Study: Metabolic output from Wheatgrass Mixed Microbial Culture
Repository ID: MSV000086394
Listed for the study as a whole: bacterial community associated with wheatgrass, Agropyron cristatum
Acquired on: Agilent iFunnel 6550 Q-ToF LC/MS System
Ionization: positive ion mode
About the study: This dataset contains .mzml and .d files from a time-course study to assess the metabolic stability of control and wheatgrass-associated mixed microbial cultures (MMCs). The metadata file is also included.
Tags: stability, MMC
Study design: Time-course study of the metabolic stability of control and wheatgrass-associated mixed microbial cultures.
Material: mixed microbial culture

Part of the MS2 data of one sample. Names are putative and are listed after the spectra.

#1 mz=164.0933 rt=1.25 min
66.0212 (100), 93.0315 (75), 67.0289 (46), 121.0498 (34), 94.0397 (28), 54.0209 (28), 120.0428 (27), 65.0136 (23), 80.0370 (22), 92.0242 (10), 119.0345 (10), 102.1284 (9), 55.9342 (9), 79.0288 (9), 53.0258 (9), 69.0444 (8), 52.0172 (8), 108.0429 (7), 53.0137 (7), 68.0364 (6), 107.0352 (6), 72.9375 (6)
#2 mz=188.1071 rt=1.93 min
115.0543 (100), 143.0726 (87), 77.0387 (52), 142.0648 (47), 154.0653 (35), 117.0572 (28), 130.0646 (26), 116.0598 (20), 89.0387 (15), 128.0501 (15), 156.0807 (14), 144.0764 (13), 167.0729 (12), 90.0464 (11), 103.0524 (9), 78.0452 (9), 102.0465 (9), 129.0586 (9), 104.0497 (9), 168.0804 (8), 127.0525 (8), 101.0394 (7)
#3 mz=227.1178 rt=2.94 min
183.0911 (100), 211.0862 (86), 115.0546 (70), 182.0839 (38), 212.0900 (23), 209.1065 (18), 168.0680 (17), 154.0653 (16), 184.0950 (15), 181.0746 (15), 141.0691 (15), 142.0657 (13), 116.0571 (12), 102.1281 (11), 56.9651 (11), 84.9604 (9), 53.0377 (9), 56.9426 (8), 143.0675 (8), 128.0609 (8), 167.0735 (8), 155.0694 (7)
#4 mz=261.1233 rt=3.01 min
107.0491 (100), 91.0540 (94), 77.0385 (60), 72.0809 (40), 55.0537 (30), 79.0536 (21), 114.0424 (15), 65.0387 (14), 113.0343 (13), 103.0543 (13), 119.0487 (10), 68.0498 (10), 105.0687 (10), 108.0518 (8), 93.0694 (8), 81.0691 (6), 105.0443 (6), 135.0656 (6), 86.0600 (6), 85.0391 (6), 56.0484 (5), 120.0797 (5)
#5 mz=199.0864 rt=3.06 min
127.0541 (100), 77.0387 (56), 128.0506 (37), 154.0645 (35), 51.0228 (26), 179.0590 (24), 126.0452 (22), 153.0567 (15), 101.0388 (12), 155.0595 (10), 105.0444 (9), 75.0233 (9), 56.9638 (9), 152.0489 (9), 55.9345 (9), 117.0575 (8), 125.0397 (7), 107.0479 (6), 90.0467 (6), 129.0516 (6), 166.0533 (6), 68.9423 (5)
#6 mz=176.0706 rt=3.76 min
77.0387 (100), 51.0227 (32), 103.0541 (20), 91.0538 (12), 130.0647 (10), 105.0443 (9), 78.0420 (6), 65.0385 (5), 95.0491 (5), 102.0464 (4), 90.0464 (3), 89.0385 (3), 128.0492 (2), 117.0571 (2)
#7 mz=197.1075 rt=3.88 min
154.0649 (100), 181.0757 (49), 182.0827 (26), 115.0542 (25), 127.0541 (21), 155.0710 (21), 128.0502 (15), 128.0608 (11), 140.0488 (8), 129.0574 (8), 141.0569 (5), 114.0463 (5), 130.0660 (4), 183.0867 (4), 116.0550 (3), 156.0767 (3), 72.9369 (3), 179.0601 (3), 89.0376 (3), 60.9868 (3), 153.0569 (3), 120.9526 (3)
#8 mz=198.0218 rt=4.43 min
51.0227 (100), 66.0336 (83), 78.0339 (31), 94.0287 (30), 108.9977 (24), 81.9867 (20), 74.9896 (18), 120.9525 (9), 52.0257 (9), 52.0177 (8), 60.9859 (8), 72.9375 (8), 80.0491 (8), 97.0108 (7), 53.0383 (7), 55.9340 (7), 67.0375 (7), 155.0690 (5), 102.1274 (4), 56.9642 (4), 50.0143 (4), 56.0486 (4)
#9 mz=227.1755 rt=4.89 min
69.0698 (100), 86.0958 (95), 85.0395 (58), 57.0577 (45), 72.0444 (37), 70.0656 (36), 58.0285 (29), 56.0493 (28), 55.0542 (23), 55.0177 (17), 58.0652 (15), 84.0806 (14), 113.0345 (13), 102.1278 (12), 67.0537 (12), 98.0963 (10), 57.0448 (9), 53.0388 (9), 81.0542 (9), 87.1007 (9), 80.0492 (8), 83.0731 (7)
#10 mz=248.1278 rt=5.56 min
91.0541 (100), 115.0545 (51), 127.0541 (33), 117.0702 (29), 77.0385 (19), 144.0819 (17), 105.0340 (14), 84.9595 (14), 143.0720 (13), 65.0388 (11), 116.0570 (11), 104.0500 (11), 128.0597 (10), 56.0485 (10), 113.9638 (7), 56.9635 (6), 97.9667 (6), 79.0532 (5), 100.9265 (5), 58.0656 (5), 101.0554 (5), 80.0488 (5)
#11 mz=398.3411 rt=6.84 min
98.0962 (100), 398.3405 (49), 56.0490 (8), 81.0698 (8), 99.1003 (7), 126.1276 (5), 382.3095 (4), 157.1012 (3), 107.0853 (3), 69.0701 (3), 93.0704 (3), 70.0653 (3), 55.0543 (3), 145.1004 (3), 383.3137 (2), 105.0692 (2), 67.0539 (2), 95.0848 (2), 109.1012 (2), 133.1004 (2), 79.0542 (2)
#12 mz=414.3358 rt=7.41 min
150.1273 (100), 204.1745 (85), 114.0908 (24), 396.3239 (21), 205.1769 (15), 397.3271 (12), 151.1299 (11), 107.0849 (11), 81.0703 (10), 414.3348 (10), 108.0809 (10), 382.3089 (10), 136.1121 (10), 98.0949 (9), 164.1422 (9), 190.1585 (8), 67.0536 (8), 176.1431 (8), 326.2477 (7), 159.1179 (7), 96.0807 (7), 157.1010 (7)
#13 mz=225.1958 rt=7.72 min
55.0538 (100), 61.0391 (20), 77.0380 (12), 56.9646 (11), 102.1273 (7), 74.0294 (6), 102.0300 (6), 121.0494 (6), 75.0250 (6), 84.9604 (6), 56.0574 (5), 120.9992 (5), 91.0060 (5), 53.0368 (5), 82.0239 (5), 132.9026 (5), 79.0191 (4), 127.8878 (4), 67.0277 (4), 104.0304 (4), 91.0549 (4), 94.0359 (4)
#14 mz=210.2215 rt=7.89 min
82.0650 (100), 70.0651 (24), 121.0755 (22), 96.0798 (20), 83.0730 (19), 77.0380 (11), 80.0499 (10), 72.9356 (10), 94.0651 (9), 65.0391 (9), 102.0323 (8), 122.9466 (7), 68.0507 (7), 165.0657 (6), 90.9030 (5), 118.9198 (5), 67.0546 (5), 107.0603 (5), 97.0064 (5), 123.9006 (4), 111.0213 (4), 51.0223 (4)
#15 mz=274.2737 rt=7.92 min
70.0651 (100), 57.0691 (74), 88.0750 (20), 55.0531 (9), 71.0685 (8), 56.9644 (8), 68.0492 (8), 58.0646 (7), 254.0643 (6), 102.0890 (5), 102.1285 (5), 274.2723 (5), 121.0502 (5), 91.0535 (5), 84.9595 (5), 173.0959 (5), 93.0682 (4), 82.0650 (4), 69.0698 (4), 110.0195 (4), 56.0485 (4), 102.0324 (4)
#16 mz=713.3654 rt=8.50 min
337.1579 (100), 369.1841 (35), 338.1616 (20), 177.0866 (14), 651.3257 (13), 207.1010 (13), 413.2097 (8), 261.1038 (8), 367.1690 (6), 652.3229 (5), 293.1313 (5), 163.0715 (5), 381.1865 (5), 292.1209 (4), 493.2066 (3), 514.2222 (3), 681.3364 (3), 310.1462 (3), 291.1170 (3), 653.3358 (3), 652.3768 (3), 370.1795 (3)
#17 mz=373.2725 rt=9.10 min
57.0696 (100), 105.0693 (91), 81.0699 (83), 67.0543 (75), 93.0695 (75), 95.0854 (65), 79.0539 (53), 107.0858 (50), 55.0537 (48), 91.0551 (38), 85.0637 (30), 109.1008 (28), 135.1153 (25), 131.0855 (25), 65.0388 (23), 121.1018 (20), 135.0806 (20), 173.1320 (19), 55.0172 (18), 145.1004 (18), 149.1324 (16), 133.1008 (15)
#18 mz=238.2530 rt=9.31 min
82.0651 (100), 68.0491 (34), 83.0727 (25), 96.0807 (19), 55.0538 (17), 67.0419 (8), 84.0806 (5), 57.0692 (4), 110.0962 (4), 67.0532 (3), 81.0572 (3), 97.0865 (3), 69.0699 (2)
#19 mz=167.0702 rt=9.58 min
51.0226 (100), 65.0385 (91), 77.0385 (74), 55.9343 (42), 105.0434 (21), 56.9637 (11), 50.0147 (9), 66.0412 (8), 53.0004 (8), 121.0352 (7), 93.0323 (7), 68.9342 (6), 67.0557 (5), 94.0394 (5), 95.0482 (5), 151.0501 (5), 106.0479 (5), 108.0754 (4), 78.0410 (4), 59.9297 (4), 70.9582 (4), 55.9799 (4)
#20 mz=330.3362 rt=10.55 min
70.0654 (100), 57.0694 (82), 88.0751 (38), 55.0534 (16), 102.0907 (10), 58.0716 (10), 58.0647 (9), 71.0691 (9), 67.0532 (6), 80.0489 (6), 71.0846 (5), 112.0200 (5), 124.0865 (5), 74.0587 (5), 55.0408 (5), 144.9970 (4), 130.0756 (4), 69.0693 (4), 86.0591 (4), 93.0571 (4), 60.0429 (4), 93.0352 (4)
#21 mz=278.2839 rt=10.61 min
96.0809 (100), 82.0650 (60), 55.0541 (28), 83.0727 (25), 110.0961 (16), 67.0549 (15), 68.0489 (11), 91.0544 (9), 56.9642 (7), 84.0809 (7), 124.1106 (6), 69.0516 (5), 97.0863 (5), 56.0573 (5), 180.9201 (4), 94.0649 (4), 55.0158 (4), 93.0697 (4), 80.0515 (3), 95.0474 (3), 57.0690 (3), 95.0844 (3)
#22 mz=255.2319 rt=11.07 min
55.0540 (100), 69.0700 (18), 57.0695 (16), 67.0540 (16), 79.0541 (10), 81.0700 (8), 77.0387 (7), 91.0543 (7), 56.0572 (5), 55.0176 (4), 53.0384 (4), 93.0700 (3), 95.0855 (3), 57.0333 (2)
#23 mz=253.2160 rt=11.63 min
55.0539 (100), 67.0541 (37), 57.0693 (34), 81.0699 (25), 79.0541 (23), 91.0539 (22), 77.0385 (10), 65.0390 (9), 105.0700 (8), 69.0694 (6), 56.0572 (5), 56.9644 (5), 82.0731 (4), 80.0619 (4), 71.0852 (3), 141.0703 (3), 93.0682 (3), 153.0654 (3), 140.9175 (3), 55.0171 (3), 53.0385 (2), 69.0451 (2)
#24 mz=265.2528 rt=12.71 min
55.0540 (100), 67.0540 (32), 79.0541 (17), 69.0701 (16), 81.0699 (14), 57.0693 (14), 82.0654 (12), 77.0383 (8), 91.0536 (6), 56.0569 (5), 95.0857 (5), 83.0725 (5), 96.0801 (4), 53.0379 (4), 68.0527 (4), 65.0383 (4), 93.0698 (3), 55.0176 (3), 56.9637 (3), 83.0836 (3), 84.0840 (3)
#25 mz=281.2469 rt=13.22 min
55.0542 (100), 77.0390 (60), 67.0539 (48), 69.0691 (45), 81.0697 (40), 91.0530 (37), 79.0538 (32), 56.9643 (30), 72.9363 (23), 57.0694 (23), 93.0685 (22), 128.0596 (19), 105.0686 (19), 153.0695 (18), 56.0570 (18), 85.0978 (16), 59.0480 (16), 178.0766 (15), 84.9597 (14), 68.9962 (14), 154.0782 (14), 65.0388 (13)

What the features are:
1 (164.0933): Level 3: C7H9N5 | [M+H]+ | 6-dimethylaminopurine or isomer | n1cnc(N(C)C)c2nc[nH]c12.
Peak formulas, by exact mass: m/z 52.0172 C3H2N+; m/z 65.0136 C3HN2+ (C4H9N3 lost); m/z 66.0212 C3H2N2+•; m/z 67.0289 C3H3N2+ (C4H7N3 lost); m/z 69.0444 C3H5N2+ (C4H5N3 lost); m/z 79.0288 C4H3N2+ (C3H7N3 lost); m/z 80.0370 C4H4N2+•; m/z 92.0242 C4H2N3+ (C3H8N2 lost); m/z 93.0315 C4H3N3+•; m/z 94.0397 C4H4N3+ (C3H6N2 lost); m/z 107.0352 C4H3N4+ (C3H7N lost); m/z 119.0345 C5H3N4+ (C2H7N lost); m/z 120.0428 C5H4N4+•; m/z 121.0498 C5H5N4+ (C2H5N lost)
2 (188.1071): C12H14NO+; most likely C12H13NO as [M+H]+. No structure assigned.
Peak formulas, by exact mass: m/z 77.0387 C6H5+; m/z 89.0387 C7H5+ (C5H9NO lost); m/z 90.0464 C7H6+•; m/z 104.0497 C7H6N+ (C5H8O lost); m/z 115.0543 C9H7+ (C3H7NO lost); m/z 128.0501 C9H6N+ (C3H8O lost); m/z 130.0646 C9H8N+ (C3H6O lost); m/z 142.0648 C10H8N+ (C2H6O lost); m/z 143.0726 C10H9N+•; m/z 154.0653 C11H8N+ (CH6O lost); m/z 156.0807 C11H10N+ (CH4O lost)
Possible structures for C12H13NO [M+H]+ (probability): 3-quinolin-4-ylpropan-1-ol, OCCCc1ccnc2ccccc12 (0.43); something else (0.57)
3 (227.1178): Composition C14H15N2O+; not identified further.
Peak formulas, by exact mass: m/z 53.0377 C4H5+; m/z 115.0546 C9H7+; m/z 141.0691 C11H9+ (C3H6N2O lost); m/z 142.0657 C10H8N+ (C4H7NO lost); m/z 154.0653 C11H8N+ (C3H7NO lost); m/z 168.0680 C11H8N2+•; m/z 182.0839 C12H10N2+•; m/z 183.0911 C12H11N2+ (C2H4O lost); m/z 209.1065 C14H13N2+ (H2O lost); m/z 211.0862 C13H11N2O+ (CH4 lost)
4 (261.1233): C14H17N2O3+; most likely C14H16N2O3 as [M+H]+. No structure assigned.
Peak formulas, by exact mass: m/z 55.0537 C4H7+; m/z 56.0484 C3H6N+; m/z 65.0387 C5H5+; m/z 68.0498 C4H6N+; m/z 72.0809 C4H10N+; m/z 77.0385 C6H5+; m/z 79.0536 C6H7+; m/z 81.0691 C6H9+; m/z 85.0391 C3H5N2O+; m/z 86.0600 C4H8NO+; m/z 91.0540 C7H7+; m/z 93.0694 C7H9+; m/z 103.0543 C8H7+; m/z 105.0443 C6H5N2+; m/z 107.0491 C7H7O+; m/z 113.0343 C4H5N2O2+; m/z 119.0487 C8H7O+; m/z 120.0797 C8H10N+
5 (199.0864): C12H11N2O+; most likely C12H10N2O as [M+H]+. No structure assigned.
Peak formulas, by exact mass: m/z 51.0228 C4H3+; m/z 77.0387 C6H5+; m/z 101.0388 C8H5+ (C4H6N2O lost); m/z 105.0444 C6H5N2+ (C6H6O lost); m/z 127.0541 C10H7+ (C2H4N2O lost); m/z 152.0489 C11H6N+ (CH5NO lost); m/z 153.0567 C11H7N+•; m/z 154.0645 C11H8N+ (CH3NO lost); m/z 155.0595 C10H7N2+ (C2H4O lost)
6 (176.0706): C10H10NO2+; most likely C10H9NO2 as [M+H]+. No structure assigned.
Peak formulas, by exact mass: m/z 51.0227 C4H3+; m/z 65.0385 C5H5+; m/z 77.0387 C6H5+ (C4H5NO2 lost); m/z 91.0538 C7H7+ (C3H3NO2 lost); m/z 95.0491 C6H7O+ (C4H3NO lost); m/z 103.0541 C8H7+ (C2H3NO2 lost); m/z 130.0647 C9H8N+ (CH2O2 lost)
Possible structures for C10H9NO2 [M+H]+ (probability): Indole-3-acetic acid, O=C(O)Cc1c[nH]c2ccccc12 (0.13); indole-1-acetic acid, O=C(O)Cn1ccc2ccccc21 (0.08); something else (0.79)
7 (197.1075): C13H13N2+; most likely C13H12N2 as [M+H]+. No structure assigned.
Peak formulas, by exact mass: m/z 115.0542 C9H7+ (C4H6N2 lost); m/z 127.0541 C10H7+ (C3H6N2 lost); m/z 128.0502 C9H6N+ (C4H7N lost); m/z 140.0488 C10H6N+ (C3H7N lost); m/z 154.0649 C11H8N+ (C2H5N lost); m/z 181.0757 C12H9N2+ (CH4 lost); m/z 182.0827 C12H10N2+•
Possible structures for C13H12N2 [M+H]+ (probability): Ethylbeta-carboline, CCc1nccc2c1[nH]c1ccccc12 (0.44); something else (0.56)
8 (198.0218): C8H8NO3S+; most likely C8H7NO3S as [M+H]+. No structure assigned.
Peak formulas, by exact mass: m/z 51.0227 C4H3+; m/z 52.0177 C3H2N+; m/z 53.0383 C4H5+; m/z 66.0336 C4H4N+; m/z 74.9896 C2H3OS+; m/z 78.0339 C5H4N+; m/z 80.0491 C5H6N+; m/z 81.9867 C4H2S+•; m/z 94.0287 C5H4NO+; m/z 97.0108 C5H5S+; m/z 108.9977 C5H3NS+•
Possible structures for C8H7NO3S [M+H]+ (probability): 6-methylsulfanylcarbonylpyridine-2-carboxylic acid, CSC(=O)c1cccc(C(=O)O)n1 (in silico) (0.13); something else (0.87)
9 (227.1755): C12H23N2O2+; most likely C12H22N2O2 as [M+H]+. No structure assigned.
Peak formulas, by exact mass: m/z 53.0388 C4H5+; m/z 55.0177 C3H3O+; m/z 55.0542 C4H7+; m/z 56.0493 C3H6N+; m/z 57.0448 C2H5N2+; m/z 58.0285 C2H4NO+; m/z 58.0652 C3H8N+; m/z 67.0537 C5H7+; m/z 69.0698 C5H9+; m/z 70.0656 C4H8N+; m/z 72.0444 C3H6NO+; m/z 80.0492 C5H6N+; m/z 84.0806 C5H10N+; m/z 85.0395 C3H5N2O+; m/z 86.0958 C5H12N+; m/z 98.0963 C6H12N+; m/z 102.1278 C6H16N+; m/z 113.0345 C4H5N2O2+
10 (248.1278): C14H18NO3+; most likely C14H17NO3 as [M+H]+. No structure assigned.
Peak formulas, by exact mass: m/z 56.0485 C3H6N+; m/z 58.0656 C3H8N+; m/z 65.0388 C5H5+; m/z 77.0385 C6H5+; m/z 79.0532 C6H7+; m/z 80.0488 C5H6N+; m/z 91.0541 C7H7+; m/z 104.0500 C7H6N+; m/z 105.0340 C7H5O+; m/z 115.0545 C9H7+; m/z 117.0702 C9H9+; m/z 127.0541 C10H7+; m/z 143.0720 C10H9N+•
11 (398.3411): C27H43NO, seen as [M+H]+. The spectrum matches Solanidine, CC1CCC2C(C)C3C(CC4C5CC=C6CC(O)CCC6(C)C5CCC43C)N2C1 (MSI level 2).
Peak formulas, by exact mass: m/z 55.0543 C4H7+; m/z 56.0490 C3H6N+; m/z 67.0539 C5H7+; m/z 69.0701 C5H9+; m/z 70.0653 C4H8N+ pyrrolinium (proline/pyrrolidine immonium); m/z 79.0542 C6H7+; m/z 81.0698 C6H9+; m/z 93.0704 C7H9+; m/z 95.0848 C7H11+; m/z 98.0962 C6H12N+; m/z 105.0692 C8H9+; m/z 107.0853 C8H11+; m/z 109.1012 C8H13+; m/z 126.1276 C8H16N+; m/z 133.1004 C10H13+; m/z 145.1004 C11H13+; m/z 157.1012 C12H13+; m/z 382.3095 C26H40NO+ (CH4 lost); m/z 398.3405 C27H44NO+ (precursor)
12 (414.3358): C27H44NO2+; most likely C27H43NO2 as [M+H]+. No structure assigned. Class: Steroids and steroid derivatives.
Peak formulas, by exact mass: m/z 67.0536 C5H7+; m/z 81.0703 C6H9+; m/z 96.0807 C6H10N+; m/z 107.0849 C8H11+; m/z 108.0809 C7H10N+; m/z 114.0908 C6H12NO+; m/z 136.1121 C9H14N+; m/z 150.1273 C10H16N+; m/z 157.1010 C12H13+; m/z 164.1422 C11H18N+; m/z 176.1431 C12H18N+; m/z 190.1585 C13H20N+; m/z 204.1745 C14H22N+; m/z 326.2477 C22H32NO+ (C5H12O lost); m/z 382.3089 C26H40NO+ (CH4O lost); m/z 396.3239 C27H42NO+ (H2O lost); m/z 414.3348 C27H44NO2+ (precursor)
Possible structures for C27H43NO2 [M+H]+ (probability): CC1CCC2C(C)C3C(CC4C5CC=C6CC(O)CCC6(C)C5CCC43C)[N+]2([O-])C1 (in silico) (0.10); Rubijervine, CC1CCC2C(C)C3C(CC4C5CC=C6CC(O)CCC6(C)C5CC(O)C43C)N2C1 (0.06); something else (0.84)
13 (225.1958): C13H25N2O+; most likely C13H24N2O as [M+H]+. No structure assigned.
Peak formulas, by exact mass: m/z 55.0538 C4H7+; m/z 77.0380 C6H5+; m/z 102.1273 C6H16N+
Possible structures for C13H24N2O [M+H]+ (probability): Dicyclohexylurea, O=C(NC1CCCCC1)NC1CCCCC1 (0.35); something else (0.65)
14 (210.2215): Composition C14H28N+; not identified further.
Peak formulas, by exact mass: m/z 51.0223 C4H3+; m/z 65.0391 C5H5+; m/z 67.0546 C5H7+; m/z 70.0651 C4H8N+; m/z 82.0650 C5H8N+; m/z 96.0798 C6H10N+
15 (274.2737): Composition C16H36NO2+; not identified further.
Peak formulas, by exact mass: m/z 57.0691 C4H9+; m/z 69.0698 C5H9+; m/z 274.2723 C16H36NO2+ (precursor)
16 (713.3654): Unknown.
17 (373.2725): Tentative composition C24H37O3+.
Peak formulas, by exact mass: m/z 55.0172 C3H3O+; m/z 55.0537 C4H7+; m/z 57.0696 C4H9+; m/z 65.0388 C5H5+; m/z 67.0543 C5H7+; m/z 79.0539 C6H7+; m/z 81.0699 C6H9+; m/z 85.0637 C5H9O+; m/z 93.0695 C7H9+; m/z 95.0854 C7H11+; m/z 105.0693 C8H9+; m/z 107.0858 C8H11+; m/z 109.1008 C8H13+; m/z 121.1018 C9H13+; m/z 131.0855 C10H11+; m/z 133.1008 C10H13+; m/z 135.0806 C9H11O+; m/z 145.1004 C11H13+; m/z 149.1324 C11H17+; m/z 173.1320 C13H17+
18 (238.2530): Composition C16H32N+; not identified further.
Peak formulas, by exact mass: m/z 55.0538 C4H7+; m/z 68.0491 C4H6N+; m/z 82.0651 C5H8N+; m/z 84.0806 C5H10N+; m/z 96.0807 C6H10N+
19 (167.0702): C9H11O3+; most likely C9H10O3 as [M+H]+. No structure assigned.
Peak formulas, by exact mass: m/z 51.0226 C4H3+; m/z 65.0385 C5H5+; m/z 77.0385 C6H5+ (C3H6O3 lost); m/z 95.0482 C6H7O+ (C3H4O2 lost)
20 (330.3362): Composition C20H44NO2+; not identified further.
Peak formulas, by exact mass: m/z 55.0534 C4H7+; m/z 57.0694 C4H9+; m/z 67.0532 C5H7+; m/z 69.0693 C5H9+; m/z 71.0846 C5H11+
21 (278.2839): C19H36N+; most likely C19H35N as [M+H]+. No structure assigned. Class: Pyrrolines.
Peak formulas, by exact mass: m/z 55.0541 C4H7+; m/z 67.0549 C5H7+; m/z 68.0489 C4H6N+; m/z 82.0650 C5H8N+; m/z 84.0809 C5H10N+; m/z 91.0544 C7H7+; m/z 96.0809 C6H10N+; m/z 110.0961 C7H12N+
Possible structures for C19H35N [M+H]+ (probability): CCCCCCC=CCCCCCCC1CCN=C1C (in silico) (0.16); something else (0.84)
22 (255.2319): C16H31O2+; most likely C16H30O2 as [M+H]+. No structure assigned.
Peak formulas, by exact mass: m/z 55.0176 C3H3O+; m/z 55.0540 C4H7+; m/z 57.0695 C4H9+; m/z 67.0540 C5H7+; m/z 69.0700 C5H9+; m/z 77.0387 C6H5+; m/z 79.0541 C6H7+; m/z 81.0700 C6H9+; m/z 91.0543 C7H7+
23 (253.2160): Composition C16H29O2+; not identified further.
Peak formulas, by exact mass: m/z 55.0539 C4H7+; m/z 57.0693 C4H9+; m/z 65.0390 C5H5+; m/z 67.0541 C5H7+; m/z 69.0694 C5H9+; m/z 77.0385 C6H5+; m/z 79.0541 C6H7+; m/z 81.0699 C6H9+; m/z 91.0539 C7H7+; m/z 105.0700 C8H9+
24 (265.2528): Composition C18H33O+; not identified further.
Peak formulas, by exact mass: m/z 55.0540 C4H7+; m/z 57.0693 C4H9+; m/z 67.0540 C5H7+; m/z 69.0701 C5H9+; m/z 77.0383 C6H5+; m/z 79.0541 C6H7+; m/z 81.0699 C6H9+; m/z 91.0536 C7H7+; m/z 95.0857 C7H11+
25 (281.2469): Composition C18H33O2+; not identified further.
Peak formulas, by exact mass: m/z 55.0542 C4H7+; m/z 57.0694 C4H9+; m/z 65.0388 C5H5+; m/z 67.0539 C5H7+; m/z 68.9962 C3HO2+; m/z 69.0691 C5H9+; m/z 77.0390 C6H5+; m/z 79.0538 C6H7+; m/z 81.0697 C6H9+
